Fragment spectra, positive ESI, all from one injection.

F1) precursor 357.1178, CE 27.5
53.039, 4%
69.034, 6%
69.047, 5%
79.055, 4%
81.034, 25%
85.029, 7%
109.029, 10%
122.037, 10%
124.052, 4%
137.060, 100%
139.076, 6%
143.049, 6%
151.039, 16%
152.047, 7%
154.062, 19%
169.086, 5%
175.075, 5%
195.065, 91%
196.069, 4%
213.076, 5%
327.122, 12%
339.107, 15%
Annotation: The ion is C16H21O9+. Estimated probability 0.96.
Annotated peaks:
  53.039 C4H5+
  69.034 C4H5O+
  79.055 C6H7+
  81.034 C5H5O+
  85.029 C4H5O2+
  109.029 C6H5O2+
  137.060 C8H9O2+
  139.076 C8H11O2+
  143.049 C10H7O+
  151.039 C8H7O3+
  154.062 C8H10O3+•
  169.086 C9H13O3+
  175.075 C11H11O2+
  195.065 C10H11O4+
  213.076 C10H13O5+
  339.107 C16H19O8+

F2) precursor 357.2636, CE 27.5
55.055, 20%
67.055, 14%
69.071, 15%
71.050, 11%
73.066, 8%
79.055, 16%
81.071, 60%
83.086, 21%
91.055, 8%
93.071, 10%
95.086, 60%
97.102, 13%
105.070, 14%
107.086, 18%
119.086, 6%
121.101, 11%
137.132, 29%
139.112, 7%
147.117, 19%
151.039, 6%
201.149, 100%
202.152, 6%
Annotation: C20H37O5+; most likely C20H36O5 as [M+H]+. No structure assigned. Estimated probability 0.84.
Annotated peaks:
  55.055 C4H7+
  67.055 C5H7+
  69.071 C5H9+
  71.050 C4H7O+
  73.066 C4H9O+
  79.055 C6H7+
  81.071 C6H9+
  83.086 C6H11+
  91.055 C7H7+
  93.071 C7H9+
  95.086 C7H11+
  97.102 C7H13+
  105.070 C8H9+
  107.086 C8H11+
  119.086 C9H11+
  121.101 C9H13+
  137.132 C10H17+
  139.112 C9H15O+
  147.117 C11H15+
  151.039 C8H7O3+
  201.149 C11H21O3+

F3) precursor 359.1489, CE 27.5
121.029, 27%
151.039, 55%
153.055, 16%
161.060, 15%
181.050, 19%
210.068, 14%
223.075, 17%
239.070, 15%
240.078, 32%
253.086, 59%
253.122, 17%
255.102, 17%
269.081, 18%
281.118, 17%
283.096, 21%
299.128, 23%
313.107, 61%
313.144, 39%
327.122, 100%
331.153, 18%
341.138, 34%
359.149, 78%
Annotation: C20H23O6+; most likely C20H22O6 as [M+H]+. No structure assigned. Estimated probability 0.95.
Annotated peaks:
  121.029 C7H5O2+
  151.039 C8H7O3+
  153.055 C8H9O3+
  161.060 C10H9O2+
  181.050 C9H9O4+
  210.068 C14H10O2+•
  223.075 C15H11O2+
  239.070 C15H11O3+
  240.078 C15H12O3+•
  253.086 C16H13O3+
  253.122 C17H17O2+
  255.102 C16H15O3+
  269.081 C16H13O4+
  281.118 C18H17O3+
  283.096 C17H15O4+
  299.128 C18H19O4+
  313.107 C18H17O5+
  313.144 C19H21O4+
  327.122 C19H19O5+
  341.138 C20H21O5+
  359.149 precursor
Candidates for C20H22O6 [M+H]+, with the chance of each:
  COc1cc(-c2cc3cc(CCCO)cc(OC)c3o2)cc(OC)c1O 0.49
  not listed 0.51

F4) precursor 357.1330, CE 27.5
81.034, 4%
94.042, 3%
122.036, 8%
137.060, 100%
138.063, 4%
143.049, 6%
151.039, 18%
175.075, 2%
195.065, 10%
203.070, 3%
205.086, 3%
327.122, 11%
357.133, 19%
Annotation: The ion is C20H21O6+. Estimated probability 1.00.
Annotated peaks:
  137.060 C8H9O2+
  143.049 C10H7O+
  151.039 C8H7O3+
  195.065 C10H11O4+
  327.122 C19H19O5+
  357.133 precursor

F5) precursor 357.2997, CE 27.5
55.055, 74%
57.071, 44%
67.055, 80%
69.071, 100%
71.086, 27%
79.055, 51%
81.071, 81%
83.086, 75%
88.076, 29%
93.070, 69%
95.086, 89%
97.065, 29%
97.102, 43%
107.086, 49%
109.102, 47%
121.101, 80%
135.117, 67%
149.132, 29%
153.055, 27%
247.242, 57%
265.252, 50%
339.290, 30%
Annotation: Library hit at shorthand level: MG 18:1 | C21H40O4 | [M+H]+. Double-bond position and branching are not determined.
Annotated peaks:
  55.055 C4H7+
  57.071 C4H9+
  67.055 C5H7+
  69.071 C5H9+
  71.086 C5H11+
  79.055 C6H7+
  81.071 C6H9+
  83.086 C6H11+
  93.070 C7H9+
  95.086 C7H11+
  97.065 C6H9O+
  97.102 C7H13+
  107.086 C8H11+
  109.102 C8H13+
  121.101 C9H13+
  135.117 C10H15+
  149.132 C11H17+
  247.242 C18H31+
  265.252 C18H33O+
  339.290 C21H39O3+

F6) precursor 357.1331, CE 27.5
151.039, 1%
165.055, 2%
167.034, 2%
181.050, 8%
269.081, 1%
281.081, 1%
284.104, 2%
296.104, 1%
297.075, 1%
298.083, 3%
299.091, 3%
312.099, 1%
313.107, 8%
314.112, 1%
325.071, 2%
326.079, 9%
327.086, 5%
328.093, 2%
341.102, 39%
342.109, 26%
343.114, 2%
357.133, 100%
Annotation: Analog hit: 5,7,3',4'-Tetramethoxyflavone | COc1cc(OC)c2c(=O)cc(-c3ccc(OC)c(OC)c3)oc2c1 | [M+H]+ | delta +14.0157 | +CH2. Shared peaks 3, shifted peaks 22. That gives C20H20O6 ([M+H]+). Suggests one more CH2 (methylated form or homolog). Treat the relationship as a lead only.
Annotated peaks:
  151.039 C8H7O3+
  165.055 C9H9O3+
  167.034 C8H7O4+
  181.050 C9H9O4+
  269.081 C16H13O4+
  281.081 C17H13O4+
  297.075 C17H13O5+
  299.091 C17H15O5+
  313.107 C18H17O5+
  327.086 C18H15O6+
  341.102 C19H17O6+
  342.109 C19H18O6+•
  357.133 precursor

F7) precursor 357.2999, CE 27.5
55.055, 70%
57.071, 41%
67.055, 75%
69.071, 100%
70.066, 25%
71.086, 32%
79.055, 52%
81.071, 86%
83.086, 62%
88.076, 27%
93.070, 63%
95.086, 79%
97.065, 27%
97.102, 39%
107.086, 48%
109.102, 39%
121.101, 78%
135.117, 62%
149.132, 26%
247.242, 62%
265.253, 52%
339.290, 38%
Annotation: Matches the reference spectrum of MG 18:1: C21H40O4, ion [M+H]+. (monoacylglycerol).
Annotated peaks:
  55.055 C4H7+
  57.071 C4H9+
  67.055 C5H7+
  69.071 C5H9+
  71.086 C5H11+
  79.055 C6H7+
  81.071 C6H9+
  83.086 C6H11+
  93.070 C7H9+
  95.086 C7H11+
  97.065 C6H9O+
  97.102 C7H13+
  107.086 C8H11+
  109.102 C8H13+
  121.101 C9H13+
  135.117 C10H15+
  149.132 C11H17+
  247.242 C18H31+
  265.253 C18H33O+
  339.290 C21H39O3+

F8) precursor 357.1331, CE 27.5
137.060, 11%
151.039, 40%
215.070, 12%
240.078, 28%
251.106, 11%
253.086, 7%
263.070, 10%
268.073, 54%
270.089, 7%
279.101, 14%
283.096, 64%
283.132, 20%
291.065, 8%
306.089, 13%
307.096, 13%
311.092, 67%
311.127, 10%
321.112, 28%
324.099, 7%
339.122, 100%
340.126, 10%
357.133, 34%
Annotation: The ion is C20H21O6+. Estimated probability 1.00.
Annotated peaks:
  137.060 C8H9O2+
  151.039 C8H7O3+
  215.070 C13H11O3+
  240.078 C15H12O3+•
  251.106 C17H15O2+
  253.086 C16H13O3+
  263.070 C17H11O3+
  268.073 C16H12O4+•
  279.101 C18H15O3+
  283.096 C17H15O4+
  291.065 C18H11O4+
  306.089 C19H14O4+•
  307.096 C19H15O4+
  311.092 C18H15O5+
  321.112 C20H17O4+
  339.122 C20H19O5+
  357.133 precursor

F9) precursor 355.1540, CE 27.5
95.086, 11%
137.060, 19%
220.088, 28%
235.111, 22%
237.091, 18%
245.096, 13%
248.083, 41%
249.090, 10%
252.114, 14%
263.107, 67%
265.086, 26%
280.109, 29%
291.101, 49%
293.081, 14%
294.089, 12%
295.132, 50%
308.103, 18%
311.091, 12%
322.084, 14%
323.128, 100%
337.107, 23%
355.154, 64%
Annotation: The ion is C21H23O5+. Estimated probability 0.99.
Annotated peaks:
  95.086 C7H11+
  137.060 C8H9O2+
  220.088 C16H12O+•
  235.111 C17H15O+
  237.091 C16H13O2+
  245.096 C18H13O+
  248.083 C17H12O2+•
  252.114 C17H16O2+•
  263.107 C18H15O2+
  265.086 C17H13O3+
  280.109 C18H16O3+•
  291.101 C19H15O3+
  293.081 C18H13O4+
  294.089 C18H14O4+•
  295.132 C19H19O3+
  311.091 C18H15O5+
  323.128 C20H19O4+
  355.154 precursor

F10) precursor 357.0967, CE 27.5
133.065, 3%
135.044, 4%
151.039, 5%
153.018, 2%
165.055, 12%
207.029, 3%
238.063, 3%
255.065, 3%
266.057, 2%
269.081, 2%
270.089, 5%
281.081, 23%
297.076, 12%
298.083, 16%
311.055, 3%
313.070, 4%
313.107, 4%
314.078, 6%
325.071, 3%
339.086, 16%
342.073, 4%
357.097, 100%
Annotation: The ion is C19H17O7+. Estimated probability 1.00.
Annotated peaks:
  133.065 C9H9O+
  135.044 C8H7O2+
  151.039 C8H7O3+
  153.018 C7H5O4+
  165.055 C9H9O3+
  207.029 C10H7O5+
  238.063 C15H10O3+•
  255.065 C15H11O4+
  269.081 C16H13O4+
  270.089 C16H14O4+•
  281.081 C17H13O4+
  297.076 C17H13O5+
  298.083 C17H14O5+•
  311.055 C17H11O6+
  313.070 C17H13O6+
  313.107 C18H17O5+
  314.078 C17H14O6+•
  325.071 C18H13O6+
  339.086 C19H15O6+
  342.073 C18H14O7+•
  357.097 precursor

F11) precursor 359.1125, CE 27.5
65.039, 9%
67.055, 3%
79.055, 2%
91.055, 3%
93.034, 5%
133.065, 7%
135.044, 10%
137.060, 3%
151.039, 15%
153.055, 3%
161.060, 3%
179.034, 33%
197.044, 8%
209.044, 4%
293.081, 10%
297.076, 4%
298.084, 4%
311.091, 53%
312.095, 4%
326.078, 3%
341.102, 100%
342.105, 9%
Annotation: C19H19O7+; most likely C19H18O7 as [M+H]+. No structure assigned. Estimated probability 0.98.
Annotated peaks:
  65.039 C5H5+
  93.034 C6H5O+
  133.065 C9H9O+
  135.044 C8H7O2+
  151.039 C8H7O3+
  179.034 C9H7O4+
  197.044 C9H9O5+
  209.044 C10H9O5+
  293.081 C18H13O4+
  297.076 C17H13O5+
  311.091 C18H15O5+
  341.102 C19H17O6+

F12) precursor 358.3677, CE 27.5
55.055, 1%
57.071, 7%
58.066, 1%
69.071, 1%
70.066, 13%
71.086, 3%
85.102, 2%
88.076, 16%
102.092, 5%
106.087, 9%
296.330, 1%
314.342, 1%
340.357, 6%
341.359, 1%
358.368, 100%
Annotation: The ion is C22H48NO2+. Estimated probability 1.00.
Annotated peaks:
  55.055 C4H7+
  57.071 C4H9+
  71.086 C5H11+
  85.102 C6H13+
  314.342 C20H44NO+
  340.357 C22H46NO+
  358.368 precursor

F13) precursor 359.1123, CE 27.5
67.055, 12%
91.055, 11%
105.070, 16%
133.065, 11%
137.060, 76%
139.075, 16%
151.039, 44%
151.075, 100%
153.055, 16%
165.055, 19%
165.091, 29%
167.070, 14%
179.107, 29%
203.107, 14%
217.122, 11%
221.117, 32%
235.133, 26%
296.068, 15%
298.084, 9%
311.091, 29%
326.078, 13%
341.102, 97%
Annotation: The ion is C19H19O7+. Estimated probability 0.99.
Annotated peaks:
  67.055 C5H7+
  91.055 C7H7+
  105.070 C8H9+
  133.065 C9H9O+
  137.060 C8H9O2+
  139.075 C8H11O2+
  151.039 C8H7O3+
  151.075 C9H11O2+
  153.055 C8H9O3+
  165.055 C9H9O3+
  165.091 C10H13O2+
  167.070 C9H11O3+
  179.107 C11H15O2+
  203.107 C13H15O2+
  296.068 C17H12O5+•
  311.091 C18H15O5+
  326.078 C18H14O6+•
  341.102 C19H17O6+

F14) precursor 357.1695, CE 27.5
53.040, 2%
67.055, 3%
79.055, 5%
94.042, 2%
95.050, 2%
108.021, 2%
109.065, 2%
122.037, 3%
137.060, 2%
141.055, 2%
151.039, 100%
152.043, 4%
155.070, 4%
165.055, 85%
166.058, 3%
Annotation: C21H25O5+; most likely C21H24O5 as [M+H]+. No structure assigned. Estimated probability 0.91.
Annotated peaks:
  79.055 C6H7+
  151.039 C8H7O3+
  165.055 C9H9O3+

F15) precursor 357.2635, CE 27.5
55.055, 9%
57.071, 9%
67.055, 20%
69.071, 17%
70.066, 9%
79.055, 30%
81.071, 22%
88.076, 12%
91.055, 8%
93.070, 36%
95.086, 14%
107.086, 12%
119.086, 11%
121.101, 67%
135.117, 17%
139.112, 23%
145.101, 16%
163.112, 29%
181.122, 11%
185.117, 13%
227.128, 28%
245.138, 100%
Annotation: C20H37O5+; most likely C20H36O5 as [M+H]+. No structure assigned. Estimated probability 0.96.
Annotated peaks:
  55.055 C4H7+
  57.071 C4H9+
  67.055 C5H7+
  69.071 C5H9+
  79.055 C6H7+
  81.071 C6H9+
  91.055 C7H7+
  93.070 C7H9+
  95.086 C7H11+
  107.086 C8H11+
  119.086 C9H11+
  121.101 C9H13+
  135.117 C10H15+
  139.112 C9H15O+
  145.101 C11H13+
  163.112 C11H15O+
  181.122 C11H17O2+
  185.117 C10H17O3+
  227.128 C12H19O4+
  245.138 C12H21O5+

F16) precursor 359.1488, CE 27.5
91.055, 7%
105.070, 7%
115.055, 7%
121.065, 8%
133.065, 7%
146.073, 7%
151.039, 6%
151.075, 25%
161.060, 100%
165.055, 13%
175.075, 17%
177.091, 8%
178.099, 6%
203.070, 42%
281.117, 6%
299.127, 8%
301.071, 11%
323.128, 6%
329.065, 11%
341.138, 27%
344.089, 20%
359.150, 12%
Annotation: C20H23O6+; most likely C20H22O6 as [M+H]+. No structure assigned. Estimated probability 0.72.
Annotated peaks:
  91.055 C7H7+
  105.070 C8H9+
  115.055 C9H7+
  121.065 C8H9O+
  133.065 C9H9O+
  151.039 C8H7O3+
  151.075 C9H11O2+
  161.060 C10H9O2+
  165.055 C9H9O3+
  175.075 C11H11O2+
  177.091 C11H13O2+
  203.070 C12H11O3+
  281.117 C18H17O3+
  301.071 C16H13O6+
  323.128 C20H19O4+
  341.138 C20H21O5+
  359.150 precursor

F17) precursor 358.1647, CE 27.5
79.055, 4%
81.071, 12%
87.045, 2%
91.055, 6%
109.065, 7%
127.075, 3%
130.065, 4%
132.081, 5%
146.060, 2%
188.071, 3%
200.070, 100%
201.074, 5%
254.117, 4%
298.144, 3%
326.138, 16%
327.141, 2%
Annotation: The ion is C20H24NO5+. Estimated probability 0.98.
Annotated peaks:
  81.071 C6H9+
  91.055 C7H7+
  109.065 C7H9O+
  132.081 C9H10N+
  200.070 C12H10NO2+
  254.117 C16H16NO2+
  326.138 C19H20NO4+

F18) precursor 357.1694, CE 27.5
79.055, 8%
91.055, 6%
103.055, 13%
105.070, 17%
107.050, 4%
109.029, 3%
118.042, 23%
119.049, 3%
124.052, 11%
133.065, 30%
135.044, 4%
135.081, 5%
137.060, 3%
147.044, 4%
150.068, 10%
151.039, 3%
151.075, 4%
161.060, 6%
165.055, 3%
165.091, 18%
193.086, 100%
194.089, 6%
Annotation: Level 2: 4-[2-(2,6-dimethoxy-4-prop-2-enylphenoxy)-1-hydroxypropyl]-2-methoxyphenol | C21H26O6 | [M+H-H2O]+ | C=CCc1cc(OC)c(OC(C)C(O)c2ccc(O)c(OC)c2)c(OC)c1 Regioisomers cannot be ruled out by MS2.
Annotated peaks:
  79.055 C6H7+
  91.055 C7H7+ benzyl/tropylium
  103.055 C8H7+
  105.070 C8H9+
  107.050 C7H7O+ hydroxybenzyl
  109.029 C6H5O2+
  118.042 C8H6O+•
  119.049 C8H7O+
  124.052 C7H8O2+•
  133.065 C9H9O+
  135.044 C8H7O2+
  135.081 C9H11O+
  137.060 C8H9O2+
  147.044 C9H7O2+
  150.068 C9H10O2+•
  151.075 C9H11O2+
  161.060 C10H9O2+
  165.091 C10H13O2+
  193.086 C11H13O3+ (*Oc1c(OC)cc(CC=C)cc1OC)

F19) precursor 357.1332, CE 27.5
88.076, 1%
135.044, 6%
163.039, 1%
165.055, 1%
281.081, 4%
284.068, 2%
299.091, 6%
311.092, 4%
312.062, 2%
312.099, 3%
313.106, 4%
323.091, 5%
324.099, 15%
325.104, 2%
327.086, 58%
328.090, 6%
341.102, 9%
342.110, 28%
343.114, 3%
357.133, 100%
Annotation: Level 3: related to the [M+H]+ ion of 3,6,3',4'-tetramethoxyflavone, COc1ccc2oc(-c3ccc(OC)c(OC)c3)c(OC)c(=O)c2c1, with +CH2 (+14.0157 Da). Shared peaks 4, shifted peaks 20. Formula C20H20O6, [M+H]+. Treat the relationship as a lead only.
Annotated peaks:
  135.044 C8H7O2+
  163.039 C9H7O3+
  165.055 C9H9O3+
  281.081 C17H13O4+
  299.091 C17H15O5+
  311.092 C18H15O5+
  313.106 C18H17O5+
  327.086 C18H15O6+
  341.102 C19H17O6+
  342.110 C19H18O6+•
  357.133 precursor

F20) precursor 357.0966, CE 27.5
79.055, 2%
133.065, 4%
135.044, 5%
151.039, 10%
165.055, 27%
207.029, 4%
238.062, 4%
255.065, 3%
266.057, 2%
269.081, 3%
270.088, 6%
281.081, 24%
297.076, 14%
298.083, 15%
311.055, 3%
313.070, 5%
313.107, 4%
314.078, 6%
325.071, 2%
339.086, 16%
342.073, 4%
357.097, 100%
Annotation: The ion is C19H17O7+. Estimated probability 1.00.
Annotated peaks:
  79.055 C6H7+
  133.065 C9H9O+
  135.044 C8H7O2+
  151.039 C8H7O3+
  165.055 C9H9O3+
  207.029 C10H7O5+
  238.062 C15H10O3+•
  255.065 C15H11O4+
  269.081 C16H13O4+
  270.088 C16H14O4+•
  281.081 C17H13O4+
  297.076 C17H13O5+
  298.083 C17H14O5+•
  311.055 C17H11O6+
  313.070 C17H13O6+
  313.107 C18H17O5+
  314.078 C17H14O6+•
  325.071 C18H13O6+
  339.086 C19H15O6+
  342.073 C18H14O7+•
  357.097 precursor

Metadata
Species named by the depositors: Callistemon rigidus
MS platform: Q Exactive
Data set: Reference metabolome of Callistemon rigidus, several tissues, redundant spectra removed
